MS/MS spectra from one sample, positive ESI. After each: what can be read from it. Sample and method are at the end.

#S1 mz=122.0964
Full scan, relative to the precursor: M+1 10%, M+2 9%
53.0385/20 C4H5+ (loss of C4H7N),56.0494/15 C3H6N+ (loss of C5H6),57.0334/11,77.0384/5 C6H5+ (loss of C2H7N),79.0541/66 C6H7+ (loss of C2H5N),81.0447/9,81.0697/19 C6H9+ (loss of C2H3N),93.0572/7 C6H7N+•,94.0651/7 C6H8N+ (loss of C2H4),95.0490/7,95.0602/9,104.0706/26,105.0445/5,106.0650/24 C7H8N+ (loss of CH4),107.0728/34 C7H9N+•,122.0964/1000 precursor
Best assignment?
Likely formula C8H11N ([M+H]+, ion C8H12N+). Estimated probability 0.98. RT = 8.6 min Collision energy 35.
Ranked candidates for C8H11N [M+H]+: 2,4,6-Trimethylpyridine, Cc1cc(C)nc(C)c1 (41%) | 2,3,6-trimethylpyridine, Cc1ccc(C)c(C)n1 (6%) | none of these (53%)

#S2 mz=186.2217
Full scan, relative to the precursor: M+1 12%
57.0698/86 C4H9+,74.0963/48 C4H12N+,92.0973/7,99.0917/8,128.1434/13 C8H18N+ (loss of C4H10),130.1591/214 C8H20N+ (loss of C4H8),134.0957/7,162.8829/8,186.2220/1000 precursor
Best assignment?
The ion is C12H28N+. Class: Organonitrogen compounds. Estimated probability 1.00. RT = 8.6 min Collision energy 35.

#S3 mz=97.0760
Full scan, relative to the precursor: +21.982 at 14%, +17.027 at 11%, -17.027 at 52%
56.0494/72 C3H6N+ (loss of C2H3N),57.9659/15,69.0446/90 C3H5N2+ (loss of C2H4),70.0633/13,70.0651/96 C4H8N+ (loss of HCN),80.0131/27,82.0525/31,97.0760/1000 precursor
Best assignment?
The ion is C5H9N2+. Estimated probability 1.00. RT = 8.6 min Collision energy 35.

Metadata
Species: Homo sapiens
Acquired on: Thermo Orbitrap Fusion Lumos Tribrid
Study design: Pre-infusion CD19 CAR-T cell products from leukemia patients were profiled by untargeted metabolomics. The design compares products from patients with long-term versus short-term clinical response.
Sample: method: HILIC positive mode; material: pre-infusion CD19 CAR-T cells; clinical group: leukemia; outcome: Long term responders; sample source: CAR-T cells
Data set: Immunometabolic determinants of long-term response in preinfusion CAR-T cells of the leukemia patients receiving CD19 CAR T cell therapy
